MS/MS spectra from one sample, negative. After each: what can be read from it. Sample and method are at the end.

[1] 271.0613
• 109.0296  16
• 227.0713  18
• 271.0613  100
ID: C15H11O5-; most likely C15H12O5 as [M-H]-. No structure assigned. Confidence 0.95.
Annotated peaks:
- 109.0296 C6H5O2- loss of C9H6O3
- 227.0713 C14H11O3- loss of CO2
- 271.0613 C15H11O5- precursor

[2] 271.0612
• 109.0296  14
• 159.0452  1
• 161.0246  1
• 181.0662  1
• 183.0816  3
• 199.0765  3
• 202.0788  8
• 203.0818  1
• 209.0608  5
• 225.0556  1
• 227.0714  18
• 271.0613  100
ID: The ion is C15H11O5-. Confidence 1.00.
Annotated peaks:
- 109.0296 C6H5O2- loss of C9H6O3
- 159.0452 C10H7O2- loss of C5H4O3
- 161.0246 C9H5O3- loss of C6H6O2
- 183.0816 C13H11O- loss of C2O4
- 199.0765 C13H11O2- loss of C2O3
- 209.0608 C14H9O2- loss of CH2O3
- 225.0556 C14H9O3- loss of CH2O2
- 227.0714 C14H11O3- loss of CO2
- 271.0613 C15H11O5- precursor

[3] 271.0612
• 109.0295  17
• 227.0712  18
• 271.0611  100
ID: C15H11O5-; most likely C15H12O5 as [M-H]-. No structure assigned. Confidence 0.95.
Annotated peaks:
- 109.0295 C6H5O2- loss of C9H6O3
- 227.0712 C14H11O3- loss of CO2
- 271.0611 C15H11O5- precursor

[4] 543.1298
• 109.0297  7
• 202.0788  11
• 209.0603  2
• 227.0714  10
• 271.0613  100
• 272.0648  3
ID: The ion is C30H23O10-. Confidence 0.99.
Annotated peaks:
- 109.0297 C6H5O2-
- 227.0714 C14H11O3-
- 271.0613 C15H11O5-

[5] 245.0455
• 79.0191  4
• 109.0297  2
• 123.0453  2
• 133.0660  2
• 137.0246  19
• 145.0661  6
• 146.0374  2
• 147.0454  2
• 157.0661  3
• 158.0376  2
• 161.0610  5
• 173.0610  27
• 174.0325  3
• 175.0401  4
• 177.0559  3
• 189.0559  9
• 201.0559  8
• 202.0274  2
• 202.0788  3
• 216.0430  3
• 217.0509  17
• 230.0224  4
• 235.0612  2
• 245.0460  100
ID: The ion is C13H9O5-. Confidence 1.00.
Annotated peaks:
- 79.0191 C5H3O- loss of C8H6O4
- 109.0297 C6H5O2- loss of C7H4O3
- 137.0246 C7H5O3- loss of C6H4O2
- 145.0661 C10H9O- loss of C3O4
- 147.0454 C9H7O2- loss of C4H2O3
- 157.0661 C11H9O- loss of C2O4
- 161.0610 C10H9O2- loss of C3O3
- 173.0610 C11H9O2- loss of C2O3
- 174.0325 C10H6O3-•
- 175.0401 C10H7O3- loss of C3H2O2
- 189.0559 C11H9O3- loss of C2O2
- 201.0559 C12H9O3- loss of CO2
- 217.0509 C12H9O4- loss of CO
- 245.0460 C13H9O5- precursor

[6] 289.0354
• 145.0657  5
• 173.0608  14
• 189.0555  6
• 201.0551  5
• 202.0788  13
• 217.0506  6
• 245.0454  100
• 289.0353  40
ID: C14H9O7-; most likely C14H10O7 as [M-H]-. No structure assigned. Confidence 0.99.
Candidates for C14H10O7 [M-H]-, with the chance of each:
- Citromycetin, Cc1cc(=O)c2c(o1)-c1c(cc(O)c(O)c1C(=O)O)OC2 (0.10)
- none of these (0.90)
Annotated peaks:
- 173.0608 C11H9O2- loss of C3O5
- 189.0555 C11H9O3- loss of C3O4
- 201.0551 C12H9O3- loss of C2O4
- 217.0506 C12H9O4- loss of C2O3
- 245.0454 C13H9O5- loss of CO2
- 289.0353 C14H9O7- precursor

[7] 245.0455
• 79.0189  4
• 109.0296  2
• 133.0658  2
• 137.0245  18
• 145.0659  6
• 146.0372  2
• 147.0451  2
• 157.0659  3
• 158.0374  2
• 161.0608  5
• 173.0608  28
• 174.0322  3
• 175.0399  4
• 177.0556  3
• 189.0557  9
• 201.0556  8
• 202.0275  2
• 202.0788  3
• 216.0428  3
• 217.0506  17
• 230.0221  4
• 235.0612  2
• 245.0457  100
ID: The ion is C13H9O5-. Confidence 1.00.
Annotated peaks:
- 79.0189 C5H3O- loss of C8H6O4
- 109.0296 C6H5O2- loss of C7H4O3
- 137.0245 C7H5O3- loss of C6H4O2
- 145.0659 C10H9O- loss of C3O4
- 147.0451 C9H7O2- loss of C4H2O3
- 157.0659 C11H9O- loss of C2O4
- 161.0608 C10H9O2- loss of C3O3
- 173.0608 C11H9O2- loss of C2O3
- 174.0322 C10H6O3-•
- 175.0399 C10H7O3- loss of C3H2O2
- 189.0557 C11H9O3- loss of C2O2
- 201.0556 C12H9O3- loss of CO2
- 217.0506 C12H9O4- loss of CO
- 245.0457 C13H9O5- precursor

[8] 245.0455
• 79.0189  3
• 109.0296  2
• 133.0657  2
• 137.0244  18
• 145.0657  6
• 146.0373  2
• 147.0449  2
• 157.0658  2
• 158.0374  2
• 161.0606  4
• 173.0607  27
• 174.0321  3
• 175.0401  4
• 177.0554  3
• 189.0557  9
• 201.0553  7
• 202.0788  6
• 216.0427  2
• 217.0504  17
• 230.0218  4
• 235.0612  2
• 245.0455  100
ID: The ion is C13H9O5-. Confidence 1.00.
Annotated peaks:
- 79.0189 C5H3O- loss of C8H6O4
- 109.0296 C6H5O2- loss of C7H4O3
- 137.0244 C7H5O3- loss of C6H4O2
- 145.0657 C10H9O- loss of C3O4
- 147.0449 C9H7O2- loss of C4H2O3
- 157.0658 C11H9O- loss of C2O4
- 161.0606 C10H9O2- loss of C3O3
- 173.0607 C11H9O2- loss of C2O3
- 175.0401 C10H7O3- loss of C3H2O2
- 189.0557 C11H9O3- loss of C2O2
- 201.0553 C12H9O3- loss of CO2
- 217.0504 C12H9O4- loss of CO
- 245.0455 C13H9O5- precursor

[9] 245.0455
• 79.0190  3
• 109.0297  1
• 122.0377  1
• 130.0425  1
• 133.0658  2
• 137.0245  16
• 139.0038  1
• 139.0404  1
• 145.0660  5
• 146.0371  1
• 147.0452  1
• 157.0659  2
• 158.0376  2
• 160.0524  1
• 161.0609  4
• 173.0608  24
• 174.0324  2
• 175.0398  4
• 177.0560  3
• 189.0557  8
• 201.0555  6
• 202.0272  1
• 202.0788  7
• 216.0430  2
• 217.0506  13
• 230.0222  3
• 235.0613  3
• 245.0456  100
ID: The ion is C13H9O5-. Confidence 1.00.
Annotated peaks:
- 79.0190 C5H3O- loss of C8H6O4
- 109.0297 C6H5O2- loss of C7H4O3
- 137.0245 C7H5O3- loss of C6H4O2
- 145.0660 C10H9O- loss of C3O4
- 147.0452 C9H7O2- loss of C4H2O3
- 157.0659 C11H9O- loss of C2O4
- 161.0609 C10H9O2- loss of C3O3
- 173.0608 C11H9O2- loss of C2O3
- 175.0398 C10H7O3- loss of C3H2O2
- 189.0557 C11H9O3- loss of C2O2
- 201.0555 C12H9O3- loss of CO2
- 217.0506 C12H9O4- loss of CO
- 245.0456 C13H9O5- precursor

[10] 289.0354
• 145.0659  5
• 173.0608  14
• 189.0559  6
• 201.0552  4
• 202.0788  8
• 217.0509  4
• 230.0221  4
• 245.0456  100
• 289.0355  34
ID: C14H9O7-; most likely C14H10O7 as [M-H]-. No structure assigned. Confidence 0.99.
Candidates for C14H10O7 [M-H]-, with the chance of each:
- Citromycetin, Cc1cc(=O)c2c(o1)-c1c(cc(O)c(O)c1C(=O)O)OC2 (0.10)
- none of these (0.90)
Annotated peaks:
- 173.0608 C11H9O2- loss of C3O5
- 189.0559 C11H9O3- loss of C3O4
- 217.0509 C12H9O4- loss of C2O3
- 245.0456 C13H9O5- loss of CO2
- 289.0355 C14H9O7- precursor

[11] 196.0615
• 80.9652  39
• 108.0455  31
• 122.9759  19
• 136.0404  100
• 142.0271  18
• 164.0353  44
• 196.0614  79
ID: The ion is C9H10NO4-. Confidence 0.99.
Annotated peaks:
- 108.0455 C6H6NO- loss of C3H4O3
- 136.0404 C7H6NO2- loss of C2H4O2
- 142.0271 C6H6O4-•
- 164.0353 C8H6NO3- loss of CH4O
- 196.0614 C9H10NO4- precursor

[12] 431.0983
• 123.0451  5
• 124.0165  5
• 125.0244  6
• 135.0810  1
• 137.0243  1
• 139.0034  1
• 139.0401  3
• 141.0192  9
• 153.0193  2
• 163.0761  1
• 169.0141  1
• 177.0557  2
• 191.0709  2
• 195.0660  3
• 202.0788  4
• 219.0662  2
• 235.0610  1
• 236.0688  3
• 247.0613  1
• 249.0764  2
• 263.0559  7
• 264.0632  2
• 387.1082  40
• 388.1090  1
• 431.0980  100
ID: C21H19O10-; most likely C21H20O10 as [M-H]-. No structure assigned. Confidence 0.86.
Annotated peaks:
- 123.0451 C7H7O2-
- 124.0165 C6H4O3-•
- 125.0244 C6H5O3-
- 139.0401 C7H7O3-
- 141.0192 C6H5O4-
- 177.0557 C10H9O3-
- 191.0709 C11H11O3-
- 195.0660 C10H11O4-
- 219.0662 C12H11O4-
- 249.0764 C13H13O5- loss of C8H6O5
- 263.0559 C13H11O6- loss of C8H8O4
- 387.1082 C20H19O8- loss of CO2
- 431.0980 C21H19O10- precursor

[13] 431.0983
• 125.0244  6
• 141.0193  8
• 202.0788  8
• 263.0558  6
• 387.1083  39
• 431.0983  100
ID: C21H19O10-; most likely C21H20O10 as [M-H]-. No structure assigned. Confidence 0.90.
Annotated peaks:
- 125.0244 C6H5O3-
- 141.0193 C6H5O4-
- 263.0558 C13H11O6- loss of C8H8O4
- 387.1083 C20H19O8- loss of CO2
- 431.0983 C21H19O10- precursor

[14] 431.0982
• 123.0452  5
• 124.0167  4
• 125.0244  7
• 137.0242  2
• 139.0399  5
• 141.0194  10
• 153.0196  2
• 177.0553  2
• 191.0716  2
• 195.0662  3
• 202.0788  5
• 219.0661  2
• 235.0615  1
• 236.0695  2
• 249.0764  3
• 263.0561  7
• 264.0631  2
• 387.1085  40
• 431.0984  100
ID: C21H19O10-; most likely C21H20O10 as [M-H]-. No structure assigned. Confidence 0.86.
Annotated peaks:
- 123.0452 C7H7O2-
- 124.0167 C6H4O3-•
- 125.0244 C6H5O3-
- 139.0399 C7H7O3-
- 141.0194 C6H5O4-
- 153.0196 C7H5O4-
- 177.0553 C10H9O3-
- 191.0716 C11H11O3-
- 195.0662 C10H11O4-
- 219.0661 C12H11O4-
- 249.0764 C13H13O5- loss of C8H6O5
- 263.0561 C13H11O6- loss of C8H8O4
- 387.1085 C20H19O8- loss of CO2
- 431.0984 C21H19O10- precursor

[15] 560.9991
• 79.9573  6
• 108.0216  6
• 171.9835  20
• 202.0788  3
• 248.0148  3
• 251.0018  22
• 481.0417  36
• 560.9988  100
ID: C24H17O10S3-; most likely C24H18O10S3 as [M-H]-. No structure assigned. Likely class: Benzene and substituted derivatives. Confidence 0.98.
Candidates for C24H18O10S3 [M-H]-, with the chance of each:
- O=S(=O)(O)c1ccc(Oc2ccc(S(=O)(=O)c3ccc(Oc4ccc(S(=O)(=O)O)cc4)cc3)cc2)cc1 (in silico) (0.17)
- none of these (0.83)
Annotated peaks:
- 108.0216 C6H4O2-•
- 171.9835 C6H4O4S-•
- 251.0018 C11H7O5S-
- 481.0417 C24H17O7S2- loss of SO3
- 560.9988 C24H17O10S3- precursor

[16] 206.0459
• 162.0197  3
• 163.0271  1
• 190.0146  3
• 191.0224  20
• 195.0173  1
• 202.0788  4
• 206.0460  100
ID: C10H8NO4-; most likely C10H9NO4 as [M-H]-. No structure assigned. Confidence 0.99.
Candidates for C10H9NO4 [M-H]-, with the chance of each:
- Deprenylzinnimide, COc1c(C)c(O)cc2c1C(=O)NC2=O (0.15)
- 4,5-dimethoxyisoindole-1,3-dione, COc1ccc2c(c1OC)C(=O)NC2=O (0.06)
- none of these (0.79)
Annotated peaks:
- 191.0224 C9H5NO4-•
- 206.0460 C10H8NO4- precursor

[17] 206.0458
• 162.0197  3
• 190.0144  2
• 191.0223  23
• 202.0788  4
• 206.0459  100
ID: C10H8NO4-; most likely C10H9NO4 as [M-H]-. No structure assigned. Confidence 0.99.
Candidates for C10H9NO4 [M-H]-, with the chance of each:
- Deprenylzinnimide, COc1c(C)c(O)cc2c1C(=O)NC2=O (0.15)
- 4,5-dimethoxyisoindole-1,3-dione, COc1ccc2c(c1OC)C(=O)NC2=O (0.06)
- none of these (0.79)
Annotated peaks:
- 191.0223 C9H5NO4-•
- 206.0459 C10H8NO4- precursor

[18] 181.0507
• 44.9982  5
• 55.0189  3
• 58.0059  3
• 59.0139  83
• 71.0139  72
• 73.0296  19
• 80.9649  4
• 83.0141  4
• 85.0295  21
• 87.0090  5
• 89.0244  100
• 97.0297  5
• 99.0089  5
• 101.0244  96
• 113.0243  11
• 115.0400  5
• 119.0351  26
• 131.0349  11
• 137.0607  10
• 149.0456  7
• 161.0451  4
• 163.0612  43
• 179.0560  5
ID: The ion is C9H9O4-. Confidence 1.00.
Annotated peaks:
- 44.9982 CHO2- loss of C8H8O2
- 59.0139 C2H3O2- loss of C7H6O2
- 71.0139 C3H3O2- loss of C6H6O2
- 73.0296 C3H5O2- loss of C6H4O2
- 83.0141 C4H3O2- loss of C5H6O2
- 85.0295 C4H5O2- loss of C5H4O2
- 87.0090 C3H3O3- loss of C6H6O
- 89.0244 C3H5O3- loss of C6H4O
- 97.0297 C5H5O2- loss of C4H4O2
- 99.0089 C4H3O3- loss of C5H6O
- 101.0244 C4H5O3- loss of C5H4O
- 113.0243 C5H5O3- loss of C4H4O
- 115.0400 C5H7O3- loss of C4H2O
- 131.0349 C5H7O4- loss of C4H2
- 137.0607 C8H9O2- loss of CO2

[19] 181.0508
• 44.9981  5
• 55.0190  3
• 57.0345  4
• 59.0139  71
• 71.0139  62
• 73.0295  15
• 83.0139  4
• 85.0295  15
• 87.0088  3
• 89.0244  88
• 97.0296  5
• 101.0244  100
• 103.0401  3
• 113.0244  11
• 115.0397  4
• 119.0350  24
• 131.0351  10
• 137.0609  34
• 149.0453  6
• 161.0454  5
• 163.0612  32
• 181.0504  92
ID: The ion is C9H9O4-. Confidence 1.00.
Annotated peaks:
- 44.9981 CHO2- loss of C8H8O2
- 57.0345 C3H5O- loss of C6H4O3
- 59.0139 C2H3O2- loss of C7H6O2
- 71.0139 C3H3O2- loss of C6H6O2
- 73.0295 C3H5O2- loss of C6H4O2
- 83.0139 C4H3O2- loss of C5H6O2
- 85.0295 C4H5O2- loss of C5H4O2
- 89.0244 C3H5O3- loss of C6H4O
- 97.0296 C5H5O2- loss of C4H4O2
- 101.0244 C4H5O3- loss of C5H4O
- 113.0244 C5H5O3- loss of C4H4O
- 131.0351 C5H7O4- loss of C4H2
- 137.0609 C8H9O2- loss of CO2
- 181.0504 C9H9O4- precursor

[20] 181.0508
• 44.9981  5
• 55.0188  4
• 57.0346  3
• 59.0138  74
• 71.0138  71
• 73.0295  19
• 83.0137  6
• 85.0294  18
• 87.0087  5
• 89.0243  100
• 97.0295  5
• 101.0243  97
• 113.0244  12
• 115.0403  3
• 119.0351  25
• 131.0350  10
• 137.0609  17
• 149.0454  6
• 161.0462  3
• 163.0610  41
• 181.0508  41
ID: The ion is C9H9O4-. Confidence 1.00.
Annotated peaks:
- 44.9981 CHO2- loss of C8H8O2
- 59.0138 C2H3O2- loss of C7H6O2
- 71.0138 C3H3O2- loss of C6H6O2
- 73.0295 C3H5O2- loss of C6H4O2
- 83.0137 C4H3O2- loss of C5H6O2
- 85.0294 C4H5O2- loss of C5H4O2
- 87.0087 C3H3O3- loss of C6H6O
- 89.0243 C3H5O3- loss of C6H4O
- 97.0295 C5H5O2- loss of C4H4O2
- 101.0243 C4H5O3- loss of C5H4O
- 113.0244 C5H5O3- loss of C4H4O
- 131.0350 C5H7O4- loss of C4H2
- 137.0609 C8H9O2- loss of CO2
- 181.0508 C9H9O4- precursor

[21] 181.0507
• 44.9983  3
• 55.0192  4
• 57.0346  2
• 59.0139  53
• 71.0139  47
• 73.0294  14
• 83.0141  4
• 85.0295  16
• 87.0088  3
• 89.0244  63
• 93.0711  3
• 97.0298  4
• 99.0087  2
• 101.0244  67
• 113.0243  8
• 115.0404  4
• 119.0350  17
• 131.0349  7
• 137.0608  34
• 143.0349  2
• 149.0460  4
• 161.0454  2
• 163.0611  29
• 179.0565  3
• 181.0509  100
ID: The ion is C9H9O4-. Confidence 1.00.
Annotated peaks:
- 44.9983 CHO2- loss of C8H8O2
- 55.0192 C3H3O- loss of C6H6O3
- 59.0139 C2H3O2- loss of C7H6O2
- 71.0139 C3H3O2- loss of C6H6O2
- 73.0294 C3H5O2- loss of C6H4O2
- 83.0141 C4H3O2- loss of C5H6O2
- 85.0295 C4H5O2- loss of C5H4O2
- 87.0088 C3H3O3- loss of C6H6O
- 89.0244 C3H5O3- loss of C6H4O
- 93.0711 C7H9- loss of C2O4
- 97.0298 C5H5O2- loss of C4H4O2
- 101.0244 C4H5O3- loss of C5H4O
- 113.0243 C5H5O3- loss of C4H4O
- 115.0404 C5H7O3- loss of C4H2O
- 131.0349 C5H7O4- loss of C4H2
- 137.0608 C8H9O2- loss of CO2
- 181.0509 C9H9O4- precursor

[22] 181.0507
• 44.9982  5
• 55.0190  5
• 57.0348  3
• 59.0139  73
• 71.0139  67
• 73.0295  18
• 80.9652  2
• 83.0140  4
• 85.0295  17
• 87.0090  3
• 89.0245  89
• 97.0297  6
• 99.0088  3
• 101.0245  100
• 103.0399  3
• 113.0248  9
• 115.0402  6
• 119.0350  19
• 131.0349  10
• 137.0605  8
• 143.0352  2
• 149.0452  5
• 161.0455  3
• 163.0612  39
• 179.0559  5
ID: The ion is C9H9O4-. Confidence 1.00.
Annotated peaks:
- 44.9982 CHO2- loss of C8H8O2
- 55.0190 C3H3O- loss of C6H6O3
- 59.0139 C2H3O2- loss of C7H6O2
- 71.0139 C3H3O2- loss of C6H6O2
- 73.0295 C3H5O2- loss of C6H4O2
- 83.0140 C4H3O2- loss of C5H6O2
- 85.0295 C4H5O2- loss of C5H4O2
- 89.0245 C3H5O3- loss of C6H4O
- 97.0297 C5H5O2- loss of C4H4O2
- 101.0245 C4H5O3- loss of C5H4O
- 113.0248 C5H5O3- loss of C4H4O
- 115.0402 C5H7O3- loss of C4H2O
- 131.0349 C5H7O4- loss of C4H2
- 137.0605 C8H9O2- loss of CO2
